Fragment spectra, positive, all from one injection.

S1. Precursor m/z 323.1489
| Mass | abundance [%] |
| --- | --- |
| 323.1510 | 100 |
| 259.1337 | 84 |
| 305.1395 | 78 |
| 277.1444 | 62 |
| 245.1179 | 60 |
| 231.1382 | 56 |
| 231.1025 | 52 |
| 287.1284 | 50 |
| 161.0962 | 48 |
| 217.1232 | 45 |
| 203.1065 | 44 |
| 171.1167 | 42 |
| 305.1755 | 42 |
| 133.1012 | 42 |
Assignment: Ion C17H23O6+, likely [M+H]+ of C17H22O6; structure open. RT = 0.0 min.
Annotated peaks: 133.1012 = C10H13+ (loss of C7H10O6) | 161.0962 = C11H13O+ (loss of C6H10O5) | 171.1167 = C13H15+ (loss of C4H8O6) | 203.1065 = C13H15O2+ (loss of C4H8O4) | 217.1232 = C14H17O2+ (loss of C3H6O4) | 231.1025 = C14H15O3+ (loss of C3H8O3) | 231.1382 = C15H19O2+ (loss of C2H4O4) | 245.1179 = C15H17O3+ (loss of C2H6O3) | 259.1337 = C16H19O3+ (loss of CH2O2 + H2O) | 277.1444 = C16H21O4+ (loss of CH2O2) | 287.1284 = C17H19O4+ (loss of 2 H2O) | 305.1395 = C17H21O5+ (loss of H2O) | 323.1510 = C17H23O6+ (precursor)

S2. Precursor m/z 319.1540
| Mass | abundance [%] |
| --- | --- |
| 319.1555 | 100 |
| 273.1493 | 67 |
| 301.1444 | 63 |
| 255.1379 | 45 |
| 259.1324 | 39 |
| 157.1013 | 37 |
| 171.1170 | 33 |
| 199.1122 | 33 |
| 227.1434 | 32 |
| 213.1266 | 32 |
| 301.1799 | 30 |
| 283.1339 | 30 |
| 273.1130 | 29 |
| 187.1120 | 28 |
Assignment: Ion C18H23O5+, likely [M+H]+ of C18H22O5; structure open. RT = 0.1 min.
Annotated peaks: 157.1013 = C12H13+ (loss of C6H10O5) | 171.1170 = C13H15+ (loss of C5H8O5) | 187.1120 = C13H15O+ (loss of C5H8O4) | 199.1122 = C14H15O+ (loss of C4H8O4) | 227.1434 = C16H19O+ (loss of C2H4O4) | 255.1379 = C17H19O2+ (loss of CH2O2 + H2O) | 259.1324 = C16H19O3+ (loss of C2H4O2) | 273.1130 = C16H17O4+ (loss of C2H6O) | 273.1493 = C17H21O3+ (loss of CH2O2) | 283.1339 = C18H19O3+ (loss of 2 H2O) | 301.1444 = C18H21O4+ (loss of H2O) | 319.1555 = C18H23O5+ (precursor)

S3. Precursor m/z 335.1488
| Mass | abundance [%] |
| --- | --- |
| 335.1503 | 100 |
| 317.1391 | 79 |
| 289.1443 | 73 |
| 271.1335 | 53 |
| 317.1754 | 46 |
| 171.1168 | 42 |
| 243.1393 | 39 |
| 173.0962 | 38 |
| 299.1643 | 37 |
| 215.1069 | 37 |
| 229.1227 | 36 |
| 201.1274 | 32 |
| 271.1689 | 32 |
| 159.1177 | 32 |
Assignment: Ion C18H23O6+, likely [M+H]+ of C18H22O6; structure open. RT = 0.1 min.
Annotated peaks: 159.1177 = C12H15+ (loss of C6H8O6) | 171.1168 = C13H15+ (loss of C5H8O6) | 173.0962 = C12H13O+ (loss of C6H10O5) | 201.1274 = C14H17O+ (loss of C4H6O5) | 215.1069 = C14H15O2+ (loss of C4H8O4) | 229.1227 = C15H17O2+ (loss of C3H6O4) | 271.1335 = C17H19O3+ (loss of CH2O2 + H2O) | 289.1443 = C17H21O4+ (loss of CH2O2) | 317.1391 = C18H21O5+ (loss of H2O) | 335.1503 = C18H23O6+ (precursor)

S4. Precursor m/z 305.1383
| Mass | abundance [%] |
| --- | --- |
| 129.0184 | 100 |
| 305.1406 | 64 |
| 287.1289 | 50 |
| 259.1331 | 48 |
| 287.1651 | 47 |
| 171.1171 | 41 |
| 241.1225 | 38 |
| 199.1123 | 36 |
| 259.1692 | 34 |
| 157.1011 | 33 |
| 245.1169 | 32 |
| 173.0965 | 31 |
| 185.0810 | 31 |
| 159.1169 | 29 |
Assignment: Ion formula C17H21O5+; adduct and structure open. RT = 0.1 min.
Annotated peaks: 129.0184 = C5H5O4+ (loss of C12H16O) | 157.1011 = C12H13+ (loss of C5H8O5) | 159.1169 = C12H15+ (loss of C5H6O5) | 171.1171 = C13H15+ (loss of C4H6O5) | 173.0965 = C12H13O+ (loss of C5H8O4) | 185.0810 = C9H13O4+ (loss of C8H8O) | 199.1123 = C14H15O+ (loss of C3H6O4) | 241.1225 = C16H17O2+ (loss of CH2O2 + H2O) | 245.1169 = C15H17O3+ (loss of C2H4O2) | 259.1331 = C16H19O3+ (loss of CH2O2) | 287.1289 = C17H19O4+ (loss of H2O) | 305.1406 = C17H21O5+ (precursor)

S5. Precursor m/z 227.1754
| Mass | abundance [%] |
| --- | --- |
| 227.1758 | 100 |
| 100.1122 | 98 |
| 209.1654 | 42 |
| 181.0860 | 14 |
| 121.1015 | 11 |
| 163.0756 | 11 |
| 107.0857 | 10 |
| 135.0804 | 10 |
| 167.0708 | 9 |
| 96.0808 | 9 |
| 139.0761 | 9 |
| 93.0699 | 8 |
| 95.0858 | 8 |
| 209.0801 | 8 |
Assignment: Tentative composition C12H23N2O2+. RT = 0.3 min.
Annotated peaks: 93.0699 = C7H9+ (loss of C5H14N2O2) | 95.0858 = C7H11+ (loss of C5H12N2O2) | 96.0808 = C6H10N+ (loss of C6H13NO2) | 100.1122 = C6H14N+ (loss of C6H9NO2) | 107.0857 = C8H11+ (loss of C4H12N2O2) | 121.1015 = C9H13+ (loss of C3H10N2O2) | 135.0804 = C9H11O+ (loss of C3H12N2O) | 139.0761 = C8H11O2+ (loss of C4H12N2) | 209.1654 = C12H21N2O+ (loss of H2O) | 227.1758 = C12H23N2O2+ (precursor)

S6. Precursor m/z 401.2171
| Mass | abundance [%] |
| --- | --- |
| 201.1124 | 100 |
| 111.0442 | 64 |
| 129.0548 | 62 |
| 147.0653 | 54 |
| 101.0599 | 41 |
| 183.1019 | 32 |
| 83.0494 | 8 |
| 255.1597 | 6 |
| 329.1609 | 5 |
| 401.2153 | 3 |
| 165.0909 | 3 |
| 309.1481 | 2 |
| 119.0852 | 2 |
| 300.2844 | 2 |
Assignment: Ion formula C20H33O8+; adduct and structure open. Likely class: Carboxylic acids and derivatives. RT = 0.4 min.
Annotated peaks: 83.0494 = C5H7O+ | 101.0599 = C5H9O2+ | 111.0442 = C6H7O2+ | 129.0548 = C6H9O3+ | 147.0653 = C6H11O4+ | 183.1019 = C10H15O3+ | 201.1124 = C10H17O4+ | 255.1597 = C14H23O4+ (loss of C6H10O4) | 329.1609 = C16H25O7+ (loss of C4H8O) | 401.2153 = C20H33O8+ (precursor)

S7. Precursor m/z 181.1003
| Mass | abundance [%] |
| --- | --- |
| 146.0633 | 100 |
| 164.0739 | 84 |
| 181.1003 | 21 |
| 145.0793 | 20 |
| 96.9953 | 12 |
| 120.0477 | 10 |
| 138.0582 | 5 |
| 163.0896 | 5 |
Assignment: Ion C6H17N2O2S+, likely [M+H]+ of C6H16N2O2S; structure open. RT = 0.5 min.
Annotated peaks: 120.0477 = C4H10NOS+ (loss of C2H7NO) | 138.0582 = C4H12NO2S+ (loss of C2H5N) | 145.0793 = C6H13N2S+ (loss of 2 H2O) | 146.0633 = C6H12NOS+ (loss of H2O + NH3) | 163.0896 = C6H15N2OS+ (loss of H2O) | 164.0739 = C6H14NO2S+ (loss of NH3) | 181.1003 = C6H17N2O2S+ (precursor)

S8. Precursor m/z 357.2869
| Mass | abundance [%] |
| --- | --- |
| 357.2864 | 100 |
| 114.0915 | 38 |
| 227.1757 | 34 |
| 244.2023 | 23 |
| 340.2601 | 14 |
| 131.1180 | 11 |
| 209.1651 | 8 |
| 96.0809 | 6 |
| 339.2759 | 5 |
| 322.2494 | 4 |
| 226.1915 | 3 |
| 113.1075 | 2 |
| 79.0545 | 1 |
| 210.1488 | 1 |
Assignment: Ion C18H37N4O3+, likely [M+H]+ of C18H36N4O3; structure open. RT = 0.7 min.
Annotated peaks: 96.0809 = C6H10N+ | 113.1075 = C6H13N2+ | 114.0915 = C6H12NO+ | 131.1180 = C6H15N2O+ | 209.1651 = C12H21N2O+ (loss of C6H16N2O2) | 226.1915 = C12H24N3O+ (loss of C6H13NO2) | 227.1757 = C12H23N2O2+ (loss of C6H14N2O) | 244.2023 = C12H26N3O2+ (loss of C6H11NO) | 322.2494 = C18H32N3O2+ (loss of H2O + NH3) | 339.2759 = C18H35N4O2+ (loss of H2O) | 340.2601 = C18H34N3O3+ (loss of NH3) | 357.2864 = C18H37N4O3+ (precursor)
Structure candidates for C18H36N4O3 [M+H]+, most likely first: NCCCCCC(=O)NCCCCCC(=O)NCCCCCC(N)=O (in silico), p=0.21 | none of these, p=0.79

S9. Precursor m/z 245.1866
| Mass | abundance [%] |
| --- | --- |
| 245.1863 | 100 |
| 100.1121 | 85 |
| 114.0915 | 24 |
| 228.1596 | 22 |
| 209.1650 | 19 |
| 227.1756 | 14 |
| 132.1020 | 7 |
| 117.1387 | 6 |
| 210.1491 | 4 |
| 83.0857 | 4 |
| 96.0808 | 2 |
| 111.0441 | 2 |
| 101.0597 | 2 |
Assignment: Ion C12H25N2O3+, likely [M+H]+ of C12H24N2O3; structure open. RT = 0.7 min.
Annotated peaks: 83.0857 = C6H11+ (loss of C6H14N2O3) | 100.1121 = C6H14N+ (loss of C6H11NO3) | 114.0915 = C6H12NO+ (loss of C6H13NO2) | 117.1387 = C6H17N2+ (loss of C6H8O3) | 132.1020 = C6H14NO2+ (loss of C6H11NO) | 209.1650 = C12H21N2O+ (loss of 2 H2O) | 210.1491 = C12H20NO2+ (loss of H2O + NH3) | 227.1756 = C12H23N2O2+ (loss of H2O) | 228.1596 = C12H22NO3+ (loss of NH3) | 245.1863 = C12H25N2O3+ (precursor)
Structure candidates for C12H24N2O3 [M+H]+, most likely first: 6-(6-aminohexylamino)-6-oxohexanoic acid, NCCCCCCNC(=O)CCCCC(=O)O (in silico), p=0.09 | N-(6-aminohexanoyl)-6-aminohexanoic acid, NCCCCCC(=O)NCCCCCC(=O)O, p=0.04 | none of these, p=0.87

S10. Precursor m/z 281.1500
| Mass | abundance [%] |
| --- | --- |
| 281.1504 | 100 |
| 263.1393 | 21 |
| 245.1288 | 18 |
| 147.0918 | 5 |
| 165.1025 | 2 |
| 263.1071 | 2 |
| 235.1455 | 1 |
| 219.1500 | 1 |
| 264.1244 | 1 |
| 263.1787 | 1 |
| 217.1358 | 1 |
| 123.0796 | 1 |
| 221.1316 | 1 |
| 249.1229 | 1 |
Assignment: Ion formula C14H21N2O4+; adduct and structure open. RT = 0.7 min.
Annotated peaks: 123.0796 = C8H11O+ (loss of C6H10N2O3) | 147.0918 = C9H11N2+ (loss of C5H10O4) | 165.1025 = C9H13N2O+ (loss of C5H8O3) | 219.1500 = C13H19N2O+ (loss of CH2O3) | 245.1288 = C14H17N2O2+ (loss of 2 H2O) | 249.1229 = C13H17N2O3+ (loss of CH4O) | 263.1393 = C14H19N2O3+ (loss of H2O) | 264.1244 = C14H18NO4+ (loss of NH3) | 281.1504 = C14H21N2O4+ (precursor)

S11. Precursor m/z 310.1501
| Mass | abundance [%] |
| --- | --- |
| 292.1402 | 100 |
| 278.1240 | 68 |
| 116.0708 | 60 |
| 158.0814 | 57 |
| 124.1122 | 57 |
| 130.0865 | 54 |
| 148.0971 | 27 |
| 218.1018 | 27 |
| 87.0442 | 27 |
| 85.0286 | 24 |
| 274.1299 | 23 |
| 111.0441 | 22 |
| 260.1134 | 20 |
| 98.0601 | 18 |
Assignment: Ion formula C12H24NO8+; adduct and structure open. RT = 0.8 min.
Annotated peaks: 85.0286 = C4H5O2+ | 87.0442 = C4H7O2+ | 98.0601 = C5H8NO+ | 111.0441 = C6H7O2+ (loss of C6H17NO6) | 116.0708 = C5H10NO2+ (loss of C7H14O6) | 124.1122 = C8H14N+ (loss of C4H10O8) | 130.0865 = C6H12NO2+ (loss of C6H12O6) | 148.0971 = C6H14NO3+ (loss of C6H10O5) | 158.0814 = C7H12NO3+ (loss of C5H12O5) | 218.1018 = C9H16NO5+ (loss of C3H8O3) | 260.1134 = C11H18NO6+ (loss of CH6O2) | 274.1299 = C12H20NO6+ (loss of 2 H2O) | 278.1240 = C11H20NO7+ (loss of CH4O) | 292.1402 = C12H22NO7+ (loss of H2O)

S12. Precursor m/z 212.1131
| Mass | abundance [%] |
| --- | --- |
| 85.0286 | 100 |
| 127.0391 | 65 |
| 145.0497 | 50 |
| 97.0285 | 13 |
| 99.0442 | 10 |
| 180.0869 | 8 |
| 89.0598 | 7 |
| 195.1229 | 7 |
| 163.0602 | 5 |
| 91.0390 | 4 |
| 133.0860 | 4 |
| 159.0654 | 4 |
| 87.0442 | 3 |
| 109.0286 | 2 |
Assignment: Ion C7H18NO6+, likely [M+NH4]+ of C7H14O6; structure open. Likely class: Organooxygen compounds. RT = 0.8 min.
Annotated peaks: 85.0286 = C4H5O2+ (loss of C3H13NO4) | 89.0598 = C4H9O2+ (loss of C3H9NO4) | 91.0390 = C3H7O3+ (loss of C4H11NO3) | 97.0285 = C5H5O2+ (loss of C2H13NO4) | 99.0442 = C5H7O2+ (loss of C2H11NO4) | 127.0391 = C6H7O3+ (loss of CH11NO3) | 145.0497 = C6H9O4+ (loss of CH9NO2) | 163.0602 = C6H11O5+ (loss of CH7NO) | 180.0869 = C6H14NO5+ (loss of CH4O)
Structure candidates for C7H14O6 [M+NH4]+, most likely first: Methyl beta-galactoside, COC1OC(CO)C(O)C(O)C1O, p=0.50 | 1-(5-hydroxy-4-methoxy-1,3-dioxan-2-yl)ethane-1,2-diol, COC1OC(C(O)CO)OCC1O, p=0.11 | none of these, p=0.39

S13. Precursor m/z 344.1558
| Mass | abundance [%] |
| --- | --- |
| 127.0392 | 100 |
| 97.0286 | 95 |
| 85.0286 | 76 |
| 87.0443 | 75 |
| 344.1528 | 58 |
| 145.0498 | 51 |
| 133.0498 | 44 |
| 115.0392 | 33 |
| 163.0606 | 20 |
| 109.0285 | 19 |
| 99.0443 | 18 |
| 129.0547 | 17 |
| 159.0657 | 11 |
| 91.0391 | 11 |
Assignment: Ion C12H26NO10+, likely [M+NH4]+ of C12H22O10; structure open. RT = 0.9 min.
Annotated peaks: 85.0286 = C4H5O2+ | 87.0443 = C4H7O2+ | 91.0391 = C3H7O3+ | 97.0286 = C5H5O2+ | 99.0443 = C5H7O2+ | 109.0285 = C6H5O2+ | 115.0392 = C5H7O3+ | 127.0392 = C6H7O3+ | 129.0547 = C6H9O3+ | 133.0498 = C5H9O4+ | 145.0498 = C6H9O4+ (loss of C6H17NO6) | 159.0657 = C7H11O4+ (loss of C5H15NO6) | 163.0606 = C6H11O5+ (loss of C6H15NO5) | 344.1528 = C12H26NO10+ (precursor)

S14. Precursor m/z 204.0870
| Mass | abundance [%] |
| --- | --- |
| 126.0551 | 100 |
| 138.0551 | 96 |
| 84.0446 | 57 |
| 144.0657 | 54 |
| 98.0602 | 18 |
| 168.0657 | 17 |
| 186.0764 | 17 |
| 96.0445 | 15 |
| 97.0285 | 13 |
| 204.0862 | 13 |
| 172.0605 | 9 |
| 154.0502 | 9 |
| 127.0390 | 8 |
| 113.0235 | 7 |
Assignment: Ion formula C8H14NO5+; adduct and structure open. RT = 0.9 min.
Annotated peaks: 84.0446 = C4H6NO+ (loss of C4H8O4) | 96.0445 = C5H6NO+ (loss of C3H8O4) | 97.0285 = C5H5O2+ (loss of C3H9NO3) | 98.0602 = C5H8NO+ (loss of C3H6O4) | 113.0235 = C5H5O3+ (loss of C3H9NO2) | 126.0551 = C6H8NO2+ (loss of C2H6O3) | 127.0390 = C6H7O3+ (loss of C2H7NO2) | 138.0551 = C7H8NO2+ (loss of CH6O3) | 144.0657 = C6H10NO3+ (loss of C2H4O2) | 154.0502 = C7H8NO3+ (loss of CH6O2) | 168.0657 = C8H10NO3+ (loss of 2 H2O) | 172.0605 = C7H10NO4+ (loss of CH4O) | 186.0764 = C8H12NO4+ (loss of H2O) | 204.0862 = C8H14NO5+ (precursor)

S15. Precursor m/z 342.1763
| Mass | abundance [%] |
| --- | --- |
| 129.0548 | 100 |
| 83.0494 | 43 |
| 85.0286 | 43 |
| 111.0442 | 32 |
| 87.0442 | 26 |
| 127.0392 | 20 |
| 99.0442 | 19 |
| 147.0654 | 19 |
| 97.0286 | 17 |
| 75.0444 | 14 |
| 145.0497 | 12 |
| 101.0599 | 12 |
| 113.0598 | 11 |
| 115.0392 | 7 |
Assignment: Ion C13H28NO9+, likely [M+NH4]+ of C13H24O9; structure open. RT = 0.9 min.
Annotated peaks: 75.0444 = C3H7O2+ | 83.0494 = C5H7O+ | 85.0286 = C4H5O2+ | 87.0442 = C4H7O2+ | 97.0286 = C5H5O2+ | 99.0442 = C5H7O2+ | 101.0599 = C5H9O2+ | 111.0442 = C6H7O2+ | 113.0598 = C6H9O2+ | 115.0392 = C5H7O3+ | 127.0392 = C6H7O3+ | 129.0548 = C6H9O3+ | 145.0497 = C6H9O4+ (loss of C7H19NO5) | 147.0654 = C6H11O4+ (loss of C7H17NO5)

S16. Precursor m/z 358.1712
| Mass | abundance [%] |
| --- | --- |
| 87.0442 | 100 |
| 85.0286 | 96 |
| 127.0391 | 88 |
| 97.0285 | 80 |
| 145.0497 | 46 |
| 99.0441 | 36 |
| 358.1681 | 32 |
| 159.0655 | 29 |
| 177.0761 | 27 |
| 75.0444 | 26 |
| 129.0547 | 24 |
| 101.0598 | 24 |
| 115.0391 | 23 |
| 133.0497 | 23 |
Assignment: Ion C13H28NO10+, likely [M+NH4]+ of C13H24O10; structure open. Likely class: Organooxygen compounds. RT = 0.9 min.
Annotated peaks: 75.0444 = C3H7O2+ | 85.0286 = C4H5O2+ | 87.0442 = C4H7O2+ | 97.0285 = C5H5O2+ | 99.0441 = C5H7O2+ | 101.0598 = C5H9O2+ | 115.0391 = C5H7O3+ | 127.0391 = C6H7O3+ | 129.0547 = C6H9O3+ | 133.0497 = C5H9O4+ | 145.0497 = C6H9O4+ | 159.0655 = C7H11O4+ (loss of C6H17NO6) | 177.0761 = C7H13O5+ (loss of C6H15NO5) | 358.1681 = C13H28NO10+ (precursor)

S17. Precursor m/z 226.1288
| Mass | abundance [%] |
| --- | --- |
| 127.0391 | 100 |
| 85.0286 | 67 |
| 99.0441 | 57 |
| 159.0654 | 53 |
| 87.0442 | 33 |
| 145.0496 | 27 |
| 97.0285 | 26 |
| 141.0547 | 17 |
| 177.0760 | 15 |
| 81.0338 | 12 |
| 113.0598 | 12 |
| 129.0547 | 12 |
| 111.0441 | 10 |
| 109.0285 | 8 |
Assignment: Ion C8H20NO6+, likely [M+NH4]+ of C8H16O6; structure open. Likely class: Organooxygen compounds. RT = 0.9 min.
Annotated peaks: 81.0338 = C5H5O+ (loss of C3H15NO5) | 85.0286 = C4H5O2+ (loss of C4H15NO4) | 87.0442 = C4H7O2+ (loss of C4H13NO4) | 97.0285 = C5H5O2+ (loss of C3H15NO4) | 99.0441 = C5H7O2+ (loss of C3H13NO4) | 109.0285 = C6H5O2+ (loss of C2H15NO4) | 111.0441 = C6H7O2+ (loss of C2H13NO4) | 113.0598 = C6H9O2+ (loss of C2H11NO4) | 127.0391 = C6H7O3+ (loss of C2H13NO3) | 129.0547 = C6H9O3+ (loss of C2H11NO3) | 141.0547 = C7H9O3+ (loss of CH11NO3) | 145.0496 = C6H9O4+ (loss of C2H11NO2) | 159.0654 = C7H11O4+ (loss of CH9NO2) | 177.0760 = C7H13O5+ (loss of CH7NO)

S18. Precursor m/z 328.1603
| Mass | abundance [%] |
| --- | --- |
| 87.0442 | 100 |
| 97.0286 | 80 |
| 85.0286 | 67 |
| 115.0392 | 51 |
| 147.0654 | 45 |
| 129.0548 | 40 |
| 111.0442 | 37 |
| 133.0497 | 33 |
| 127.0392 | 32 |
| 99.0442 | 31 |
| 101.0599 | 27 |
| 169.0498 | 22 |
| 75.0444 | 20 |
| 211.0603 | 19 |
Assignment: Ion C12H26NO9+, likely [M+NH4]+ of C12H22O9; structure open. Likely class: Organooxygen compounds. RT = 1.0 min.
Annotated peaks: 75.0444 = C3H7O2+ | 85.0286 = C4H5O2+ | 87.0442 = C4H7O2+ | 97.0286 = C5H5O2+ | 99.0442 = C5H7O2+ | 101.0599 = C5H9O2+ | 111.0442 = C6H7O2+ | 115.0392 = C5H7O3+ | 127.0392 = C6H7O3+ | 129.0548 = C6H9O3+ (loss of C6H17NO6) | 133.0497 = C5H9O4+ (loss of C7H17NO5) | 147.0654 = C6H11O4+ (loss of C6H15NO5) | 169.0498 = C8H9O4+ (loss of C4H17NO5) | 211.0603 = C10H11O5+ (loss of C2H15NO4)

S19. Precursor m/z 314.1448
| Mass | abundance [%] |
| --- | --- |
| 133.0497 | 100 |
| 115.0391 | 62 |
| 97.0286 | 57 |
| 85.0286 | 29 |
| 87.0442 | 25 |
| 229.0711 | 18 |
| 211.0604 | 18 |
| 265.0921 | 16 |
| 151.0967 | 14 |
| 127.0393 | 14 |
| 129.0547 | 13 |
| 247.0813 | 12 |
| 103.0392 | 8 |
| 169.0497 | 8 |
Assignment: Ion C11H24NO9+, likely [M+NH4]+ of C11H20O9; structure open. Likely class: Organooxygen compounds. RT = 1.0 min.
Annotated peaks: 85.0286 = C4H5O2+ | 87.0442 = C4H7O2+ | 97.0286 = C5H5O2+ | 103.0392 = C4H7O3+ | 115.0391 = C5H7O3+ (loss of C6H17NO6) | 127.0393 = C6H7O3+ (loss of C5H17NO6) | 129.0547 = C6H9O3+ (loss of C5H15NO6) | 133.0497 = C5H9O4+ (loss of C6H15NO5) | 151.0967 = C6H15O4+ (loss of C5H9NO5) | 169.0497 = C8H9O4+ (loss of C3H15NO5) | 211.0604 = C10H11O5+ (loss of CH13NO4) | 229.0711 = C10H13O6+ (loss of CH11NO3) | 247.0813 = C10H15O7+ (loss of CH9NO2) | 265.0921 = C10H17O8+ (loss of CH7NO)

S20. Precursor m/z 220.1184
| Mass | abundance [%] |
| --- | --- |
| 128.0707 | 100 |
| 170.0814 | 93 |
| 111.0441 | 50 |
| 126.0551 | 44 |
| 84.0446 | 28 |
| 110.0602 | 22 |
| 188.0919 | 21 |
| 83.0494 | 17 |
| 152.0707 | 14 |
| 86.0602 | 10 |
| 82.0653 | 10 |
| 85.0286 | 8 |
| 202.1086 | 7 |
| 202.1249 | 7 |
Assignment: Ion C9H18NO5+, likely [M+H]+ of C9H17NO5; structure open. Likely class: Organooxygen compounds. RT = 1.0 min.
Annotated peaks: 82.0653 = C5H8N+ (loss of C4H10O5) | 83.0494 = C5H7O+ (loss of C4H11NO4) | 84.0446 = C4H6NO+ (loss of C5H12O4) | 85.0286 = C4H5O2+ (loss of C5H13NO3) | 86.0602 = C4H8NO+ (loss of C5H10O4) | 110.0602 = C6H8NO+ (loss of C3H10O4) | 111.0441 = C6H7O2+ (loss of C3H11NO3) | 126.0551 = C6H8NO2+ (loss of C3H10O3) | 128.0707 = C6H10NO2+ (loss of C3H8O3) | 152.0707 = C8H10NO2+ (loss of CH8O3) | 170.0814 = C8H12NO3+ (loss of CH6O2) | 188.0919 = C8H14NO4+ (loss of CH4O) | 202.1086 = C9H16NO4+ (loss of H2O)

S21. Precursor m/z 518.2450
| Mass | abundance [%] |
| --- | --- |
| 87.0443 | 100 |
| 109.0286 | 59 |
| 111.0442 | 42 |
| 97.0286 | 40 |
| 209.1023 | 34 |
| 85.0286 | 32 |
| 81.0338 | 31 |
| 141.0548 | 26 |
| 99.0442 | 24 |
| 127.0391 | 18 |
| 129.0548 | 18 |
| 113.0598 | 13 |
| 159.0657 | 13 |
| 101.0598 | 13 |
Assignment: Ion C20H40NO14+, likely [M+NH4]+ of C20H36O14; structure open. Likely class: Organooxygen compounds. RT = 1.0 min.
Annotated peaks: 81.0338 = C5H5O+ | 85.0286 = C4H5O2+ | 87.0443 = C4H7O2+ | 97.0286 = C5H5O2+ | 99.0442 = C5H7O2+ | 101.0598 = C5H9O2+ | 109.0286 = C6H5O2+ | 111.0442 = C6H7O2+ | 113.0598 = C6H9O2+ | 127.0391 = C6H7O3+ | 129.0548 = C6H9O3+ | 141.0548 = C7H9O3+ | 159.0657 = C7H11O4+ | 209.1023 = C8H17O6+

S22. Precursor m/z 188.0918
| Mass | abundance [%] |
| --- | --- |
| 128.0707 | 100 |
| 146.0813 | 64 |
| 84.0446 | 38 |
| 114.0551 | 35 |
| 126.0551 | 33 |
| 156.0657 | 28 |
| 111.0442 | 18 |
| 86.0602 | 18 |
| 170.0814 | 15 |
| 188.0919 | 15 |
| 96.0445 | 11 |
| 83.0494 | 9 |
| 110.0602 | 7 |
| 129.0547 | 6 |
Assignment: Ion formula C8H14NO4+; adduct and structure open. Likely class: Organooxygen compounds. RT = 1.2 min.
Annotated peaks: 83.0494 = C5H7O+ (loss of C3H7NO3) | 84.0446 = C4H6NO+ (loss of C4H8O3) | 86.0602 = C4H8NO+ (loss of C4H6O3) | 96.0445 = C5H6NO+ (loss of C3H8O3) | 110.0602 = C6H8NO+ (loss of C2H6O3) | 111.0442 = C6H7O2+ (loss of C2H7NO2) | 114.0551 = C5H8NO2+ (loss of C3H6O2) | 126.0551 = C6H8NO2+ (loss of C2H6O2) | 128.0707 = C6H10NO2+ (loss of C2H4O2) | 129.0547 = C6H9O3+ (loss of C2H5NO) | 146.0813 = C6H12NO3+ (loss of C2H2O) | 156.0657 = C7H10NO3+ (loss of CH4O) | 170.0814 = C8H12NO3+ (loss of H2O) | 188.0919 = C8H14NO4+ (precursor)

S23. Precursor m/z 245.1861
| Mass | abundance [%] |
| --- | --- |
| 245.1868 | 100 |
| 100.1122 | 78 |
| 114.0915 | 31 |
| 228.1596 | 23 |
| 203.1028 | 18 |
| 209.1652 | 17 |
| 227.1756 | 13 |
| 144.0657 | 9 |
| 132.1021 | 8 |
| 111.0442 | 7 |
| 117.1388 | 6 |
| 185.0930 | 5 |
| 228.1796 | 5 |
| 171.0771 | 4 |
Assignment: Ion C12H25N2O3+, likely [M+H]+ of C12H24N2O3; structure open. RT = 1.2 min.
Annotated peaks: 100.1122 = C6H14N+ (loss of C6H11NO3) | 111.0442 = C6H7O2+ (loss of C6H18N2O) | 114.0915 = C6H12NO+ (loss of C6H13NO2) | 117.1388 = C6H17N2+ (loss of C6H8O3) | 132.1021 = C6H14NO2+ (loss of C6H11NO) | 144.0657 = C6H10NO3+ (loss of C6H15N) | 209.1652 = C12H21N2O+ (loss of 2 H2O) | 227.1756 = C12H23N2O2+ (loss of H2O) | 228.1596 = C12H22NO3+ (loss of NH3) | 245.1868 = C12H25N2O3+ (precursor)
Structure candidates for C12H24N2O3 [M+H]+, most likely first: 6-(6-aminohexylamino)-6-oxohexanoic acid, NCCCCCCNC(=O)CCCCC(=O)O (in silico), p=0.09 | N-(6-aminohexanoyl)-6-aminohexanoic acid, NCCCCCC(=O)NCCCCCC(=O)O, p=0.04 | none of these, p=0.87

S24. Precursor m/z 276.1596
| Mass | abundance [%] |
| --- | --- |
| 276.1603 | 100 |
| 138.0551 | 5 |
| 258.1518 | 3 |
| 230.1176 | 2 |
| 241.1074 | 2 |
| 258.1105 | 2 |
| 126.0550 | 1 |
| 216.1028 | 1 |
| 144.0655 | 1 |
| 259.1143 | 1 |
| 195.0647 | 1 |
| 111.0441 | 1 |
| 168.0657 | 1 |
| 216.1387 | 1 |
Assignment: Ion formula C16H22NO3+; adduct and structure open. RT = 1.2 min.
Annotated peaks: 111.0441 = C6H7O2+ (loss of C10H15NO) | 126.0550 = C6H8NO2+ (loss of C10H14O) | 138.0551 = C7H8NO2+ (loss of C9H14O) | 144.0655 = C6H10NO3+ (loss of C10H12) | 168.0657 = C8H10NO3+ (loss of C8H12) | 216.1028 = C13H14NO2+ (loss of C3H8O) | 216.1387 = C14H18NO+ (loss of C2H4O2) | 230.1176 = C14H16NO2+ (loss of C2H6O) | 276.1603 = C16H22NO3+ (precursor)

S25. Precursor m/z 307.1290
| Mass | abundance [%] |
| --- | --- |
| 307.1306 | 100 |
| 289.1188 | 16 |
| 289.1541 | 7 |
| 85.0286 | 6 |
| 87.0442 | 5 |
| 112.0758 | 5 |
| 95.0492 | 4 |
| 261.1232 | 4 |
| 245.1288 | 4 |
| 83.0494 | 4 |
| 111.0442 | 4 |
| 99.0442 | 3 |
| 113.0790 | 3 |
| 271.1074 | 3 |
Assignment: Ion formula C15H19N2O5+; adduct and structure open. RT = 1.2 min.
Annotated peaks: 83.0494 = C5H7O+ | 85.0286 = C4H5O2+ | 87.0442 = C4H7O2+ | 95.0492 = C6H7O+ | 99.0442 = C5H7O2+ | 111.0442 = C6H7O2+ (loss of C9H12N2O3) | 112.0758 = C6H10NO+ (loss of C9H9NO4) | 245.1288 = C14H17N2O2+ (loss of CH2O3) | 261.1232 = C14H17N2O3+ (loss of CH2O2) | 271.1074 = C15H15N2O3+ (loss of 2 H2O) | 289.1188 = C15H17N2O4+ (loss of H2O) | 307.1306 = C15H19N2O5+ (precursor)

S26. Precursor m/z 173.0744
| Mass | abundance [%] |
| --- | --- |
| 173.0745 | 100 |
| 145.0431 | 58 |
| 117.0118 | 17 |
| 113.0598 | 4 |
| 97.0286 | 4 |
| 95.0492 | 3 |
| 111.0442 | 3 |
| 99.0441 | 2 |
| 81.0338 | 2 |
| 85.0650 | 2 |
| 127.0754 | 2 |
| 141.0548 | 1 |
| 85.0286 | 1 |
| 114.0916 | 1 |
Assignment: Ion C7H13N2OS+, likely [M+H]+ of C7H12N2OS; structure open. RT = 1.3 min.
Annotated peaks: 95.0492 = C6H7O+ (loss of CH6N2S) | 117.0118 = C3H5N2OS+ (loss of C4H8) | 145.0431 = C5H9N2OS+ (loss of C2H4) | 173.0745 = C7H13N2OS+ (precursor)

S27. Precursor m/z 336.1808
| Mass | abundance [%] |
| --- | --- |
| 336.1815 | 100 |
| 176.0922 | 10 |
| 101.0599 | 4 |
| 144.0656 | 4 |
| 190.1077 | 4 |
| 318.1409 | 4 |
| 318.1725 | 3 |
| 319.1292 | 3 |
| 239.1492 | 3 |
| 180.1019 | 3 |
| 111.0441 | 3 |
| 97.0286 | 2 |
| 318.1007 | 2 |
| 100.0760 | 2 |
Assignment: Tentative composition C18H26NO5+. RT = 1.4 min.
Annotated peaks: 97.0286 = C5H5O2+ | 100.0760 = C5H10NO+ | 101.0599 = C5H9O2+ | 111.0441 = C6H7O2+ | 144.0656 = C6H10NO3+ (loss of C12H16O2) | 176.0922 = C7H14NO4+ (loss of C11H12O) | 180.1019 = C10H14NO2+ (loss of C8H12O3) | 190.1077 = C8H16NO4+ (loss of C10H10O) | 336.1815 = C18H26NO5+ (precursor)

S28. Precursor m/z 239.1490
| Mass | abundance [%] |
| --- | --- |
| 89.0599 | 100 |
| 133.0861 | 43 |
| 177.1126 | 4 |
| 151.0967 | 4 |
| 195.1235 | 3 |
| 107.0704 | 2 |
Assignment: Ion formula C10H23O6+; adduct and structure open. RT = 1.4 min.
Annotated peaks: 89.0599 = C4H9O2+ (loss of C6H14O4) | 133.0861 = C6H13O3+ (loss of C4H10O3) | 177.1126 = C8H17O4+ (loss of C2H6O2)

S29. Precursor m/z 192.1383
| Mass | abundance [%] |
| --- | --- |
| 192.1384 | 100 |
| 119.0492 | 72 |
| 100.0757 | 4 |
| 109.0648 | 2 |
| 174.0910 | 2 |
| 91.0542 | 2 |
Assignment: Ion formula C12H18NO+; adduct and structure open. Likely class: Benzene and substituted derivatives. RT = 1.4 min.
Annotated peaks: 100.0757 = C5H10NO+ (loss of C7H8) | 119.0492 = C8H7O+ (loss of C4H11N) | 192.1384 = C12H18NO+ (precursor)

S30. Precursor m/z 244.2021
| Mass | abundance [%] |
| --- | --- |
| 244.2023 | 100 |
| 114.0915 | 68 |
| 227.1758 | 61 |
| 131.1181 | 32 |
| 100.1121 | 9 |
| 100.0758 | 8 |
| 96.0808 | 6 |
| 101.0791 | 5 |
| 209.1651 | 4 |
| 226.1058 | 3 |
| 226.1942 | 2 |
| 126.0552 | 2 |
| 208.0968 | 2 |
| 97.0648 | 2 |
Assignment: Ion formula C12H26N3O2+; adduct and structure open. RT = 1.4 min.
Annotated peaks: 96.0808 = C6H10N+ (loss of C6H16N2O2) | 100.0758 = C5H10NO+ (loss of C7H16N2O) | 100.1121 = C6H14N+ (loss of C6H12N2O2) | 114.0915 = C6H12NO+ (loss of C6H14N2O) | 131.1181 = C6H15N2O+ (loss of C6H11NO) | 209.1651 = C12H21N2O+ (loss of H2O + NH3) | 227.1758 = C12H23N2O2+ (loss of NH3) | 244.2023 = C12H26N3O2+ (precursor)

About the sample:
Source given for the study: environmental samples
MS platform: Q Exactive
Study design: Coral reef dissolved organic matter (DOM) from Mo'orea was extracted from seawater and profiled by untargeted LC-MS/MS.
Setting: coral reef, Mo'orea
Method: Q Exactive LC-MS/MS, PPL extract
Material: seawater DOM (PPL extract)
Title: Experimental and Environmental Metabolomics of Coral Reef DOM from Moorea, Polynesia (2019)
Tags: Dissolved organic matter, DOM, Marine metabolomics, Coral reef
